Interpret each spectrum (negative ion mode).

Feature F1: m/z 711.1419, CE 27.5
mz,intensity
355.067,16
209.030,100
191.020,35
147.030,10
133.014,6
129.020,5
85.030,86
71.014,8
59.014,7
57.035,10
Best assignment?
Ion formula C30H31O20-; adduct and structure open. Confidence 1.00.
Candidates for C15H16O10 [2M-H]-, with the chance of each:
  Coumaroyl + C6H9O8, O=C(C=Cc1ccc(O)cc1)OC(C(=O)O)C(O)C(O)C(O)C(=O)O, p=30%
  something else, p=70%
Annotated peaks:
  355.067: C15H15O10-
  209.030: C6H9O8-
  191.020: C6H7O7-
  147.030: C5H7O5-
  133.014: C4H5O5-
  129.020: C5H5O4-
  85.030: C4H5O2-
  71.014: C3H3O2-
  59.014: C2H3O2-
  57.035: C3H5O-

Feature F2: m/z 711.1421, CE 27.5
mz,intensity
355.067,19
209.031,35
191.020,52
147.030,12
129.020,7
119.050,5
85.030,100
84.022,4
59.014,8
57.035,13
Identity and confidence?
Ion formula C30H31O20-; adduct and structure open. Confidence 1.00.
Candidates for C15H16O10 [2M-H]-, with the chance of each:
  Coumaroyl + C6H9O8, O=C(C=Cc1ccc(O)cc1)OC(C(=O)O)C(O)C(O)C(O)C(=O)O, p=30%
  something else, p=70%
Annotated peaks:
  355.067: C15H15O10-
  209.031: C6H9O8-
  191.020: C6H7O7-
  147.030: C5H7O5-
  129.020: C5H5O4-
  119.050: C8H7O-
  85.030: C4H5O2-
  59.014: C2H3O2-
  57.035: C3H5O-

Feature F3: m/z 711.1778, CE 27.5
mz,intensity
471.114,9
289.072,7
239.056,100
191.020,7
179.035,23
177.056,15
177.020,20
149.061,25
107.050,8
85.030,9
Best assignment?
C31H35O19-; most likely C31H36O19 as [M-H]-. No structure assigned. Confidence 0.92.
Annotated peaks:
  289.072: C15H13O6-
  239.056: C11H11O6-
  191.020: C6H7O7-
  179.035: C9H7O4-
  177.056: C10H9O3-
  177.020: C9H5O4-
  149.061: C9H9O2-
  107.050: C7H7O-
  85.030: C4H5O2-

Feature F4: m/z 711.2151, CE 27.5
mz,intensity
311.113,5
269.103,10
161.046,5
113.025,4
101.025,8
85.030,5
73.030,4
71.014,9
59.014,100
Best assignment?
C32H39O18-; most likely C31H38O16 as [M+HCOO]-. No structure assigned. Confidence 0.74.
Annotated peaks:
  311.113: C15H19O7-
  269.103: C13H17O6-
  161.046: C6H9O5-
  113.025: C5H5O3-
  101.025: C4H5O3-
  85.030: C4H5O2-
  71.014: C3H3O2-
  59.014: C2H3O2-

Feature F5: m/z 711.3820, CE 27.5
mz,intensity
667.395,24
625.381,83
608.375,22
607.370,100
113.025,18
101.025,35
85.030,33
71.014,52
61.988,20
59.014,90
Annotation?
Ion formula C33H59O16-; adduct and structure open. Confidence 0.92.
Annotated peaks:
  625.381: C30H57O13- loss of C3H2O3
  607.370: C30H55O12- loss of C3H4O4
  113.025: C5H5O3-
  101.025: C4H5O3-
  85.030: C4H5O2-
  71.014: C3H3O2-
  59.014: C2H3O2-

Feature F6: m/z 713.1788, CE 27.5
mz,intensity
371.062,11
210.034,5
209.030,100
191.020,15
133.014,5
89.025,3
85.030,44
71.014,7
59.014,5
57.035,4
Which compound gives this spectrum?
Level 4: C27H37O22-.
Annotated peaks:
  371.062: C15H15O11-
  209.030: C6H9O8-
  191.020: C6H7O7-
  133.014: C4H5O5-
  85.030: C4H5O2-
  71.014: C3H3O2-
  59.014: C2H3O2-
  57.035: C3H5O-

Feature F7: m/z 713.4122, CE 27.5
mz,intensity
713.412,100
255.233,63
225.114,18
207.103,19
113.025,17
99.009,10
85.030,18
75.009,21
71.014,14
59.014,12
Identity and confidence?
C37H61O13-; most likely C37H62O13 as [M-H]-. No structure assigned. Confidence 0.97.
Annotated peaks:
  713.412: C37H61O13- precursor
  255.233: C16H31O2-
  225.114: C12H17O4-
  207.103: C12H15O3-
  113.025: C5H5O3-
  99.009: C4H3O3-
  85.030: C4H5O2-
  75.009: C2H3O3-
  71.014: C3H3O2-
  59.014: C2H3O2-

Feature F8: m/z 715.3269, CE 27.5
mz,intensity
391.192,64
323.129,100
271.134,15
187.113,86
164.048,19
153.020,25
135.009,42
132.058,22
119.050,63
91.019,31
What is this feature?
Not annotated.

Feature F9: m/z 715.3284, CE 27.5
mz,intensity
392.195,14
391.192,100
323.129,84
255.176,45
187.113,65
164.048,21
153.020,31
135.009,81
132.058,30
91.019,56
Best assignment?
No annotation.

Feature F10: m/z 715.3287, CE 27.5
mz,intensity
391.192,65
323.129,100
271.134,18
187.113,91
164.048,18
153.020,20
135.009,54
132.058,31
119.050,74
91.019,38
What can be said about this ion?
Unknown.

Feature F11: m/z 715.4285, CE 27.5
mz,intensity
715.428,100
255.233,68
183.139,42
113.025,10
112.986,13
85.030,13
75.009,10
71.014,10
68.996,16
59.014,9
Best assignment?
C37H63O13-; most likely C37H64O13 as [M-H]-. No structure assigned. Confidence 0.95.
Annotated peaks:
  715.428: C37H63O13- precursor
  255.233: C16H31O2-
  183.139: C11H19O2-
  113.025: C5H5O3-
  85.030: C4H5O2-
  75.009: C2H3O3-
  71.014: C3H3O2-
  59.014: C2H3O2-

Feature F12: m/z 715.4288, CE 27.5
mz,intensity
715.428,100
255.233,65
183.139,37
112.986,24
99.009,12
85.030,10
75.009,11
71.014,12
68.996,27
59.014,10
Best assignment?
C37H63O13-; most likely C37H64O13 as [M-H]-. No structure assigned. Confidence 0.93.
Annotated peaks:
  715.428: C37H63O13- precursor
  255.233: C16H31O2-
  183.139: C11H19O2-
  99.009: C4H3O3-
  85.030: C4H5O2-
  75.009: C2H3O3-
  71.014: C3H3O2-
  59.014: C2H3O2-

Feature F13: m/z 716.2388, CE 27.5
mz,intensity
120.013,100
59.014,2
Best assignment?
Unassigned.

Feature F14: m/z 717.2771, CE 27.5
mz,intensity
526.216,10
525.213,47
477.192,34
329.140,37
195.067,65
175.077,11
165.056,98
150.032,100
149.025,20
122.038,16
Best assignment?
C36H45O15-; most likely C36H46O15 as [M-H]-. No structure assigned. Confidence 0.98.
Annotated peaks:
  525.213: C29H33O9- loss of C7H12O6
  477.192: C28H29O7-
  329.140: C19H21O5-
  195.067: C10H11O4-
  175.077: C11H11O2-
  165.056: C9H9O3-
  150.032: C8H6O3-•
  149.025: C8H5O3-
  122.038: C7H6O2-•

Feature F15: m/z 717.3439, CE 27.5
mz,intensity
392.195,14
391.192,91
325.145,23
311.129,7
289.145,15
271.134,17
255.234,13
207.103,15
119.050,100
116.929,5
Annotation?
No annotation.

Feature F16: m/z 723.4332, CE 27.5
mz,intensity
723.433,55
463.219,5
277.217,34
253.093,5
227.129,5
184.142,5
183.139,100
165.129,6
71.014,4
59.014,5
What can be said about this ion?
Best ion formula, uncertain: C39H63O12-. Confidence 0.50.
Annotated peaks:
  723.433: C39H63O12- precursor
  463.219: C21H35O11-
  277.217: C18H29O2-
  253.093: C9H17O8-
  227.129: C12H19O4-
  183.139: C11H19O2-
  165.129: C11H17O-
  71.014: C3H3O2-
  59.014: C2H3O2-

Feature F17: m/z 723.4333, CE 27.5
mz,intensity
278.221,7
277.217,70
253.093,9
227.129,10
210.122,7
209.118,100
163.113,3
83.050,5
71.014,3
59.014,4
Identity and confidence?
Formula only (level 4): ion C39H63O12-; adduct uncertain.
Annotated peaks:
  277.217: C18H29O2-
  253.093: C9H17O8-
  227.129: C12H19O4-
  209.118: C12H17O3-
  83.050: C5H7O-

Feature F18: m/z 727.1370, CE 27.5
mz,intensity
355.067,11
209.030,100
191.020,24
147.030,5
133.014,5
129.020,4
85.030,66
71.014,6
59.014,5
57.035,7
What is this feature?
C30H31O21-; most likely C30H32O21 as [M-H]-. No structure assigned. Confidence 0.76.
Annotated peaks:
  355.067: C15H15O10-
  209.030: C6H9O8-
  191.020: C6H7O7-
  147.030: C5H7O5-
  133.014: C4H5O5-
  85.030: C4H5O2-
  71.014: C3H3O2-
  59.014: C2H3O2-
  57.035: C3H5O-

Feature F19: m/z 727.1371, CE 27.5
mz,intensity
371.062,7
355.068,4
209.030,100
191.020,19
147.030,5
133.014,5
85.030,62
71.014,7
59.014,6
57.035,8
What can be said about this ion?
C30H31O21-; most likely C30H32O21 as [M-H]-. No structure assigned. Confidence 0.76.
Annotated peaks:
  371.062: C15H15O11-
  355.068: C15H15O10-
  209.030: C6H9O8-
  191.020: C6H7O7-
  147.030: C5H7O5-
  133.014: C4H5O5-
  85.030: C4H5O2-
  71.014: C3H3O2-
  59.014: C2H3O2-
  57.035: C3H5O-

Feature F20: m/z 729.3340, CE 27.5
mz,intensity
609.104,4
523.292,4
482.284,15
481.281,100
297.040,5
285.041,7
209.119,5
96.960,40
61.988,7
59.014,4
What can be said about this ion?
C35H53O16-; most likely C35H54O16 as [M-H]-. No structure assigned. Confidence 0.91.
Annotated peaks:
  481.281: C26H41O8-
  297.040: C16H9O6-
  285.041: C15H9O6-
  209.119: C12H17O3-
  59.014: C2H3O2-

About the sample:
Source given for the study: Rhynchosia volubilis
Acquired on: Q Exactive
Study: Reference metabolome of Rhynchosia volubilis, several tissues, redundant spectra removed
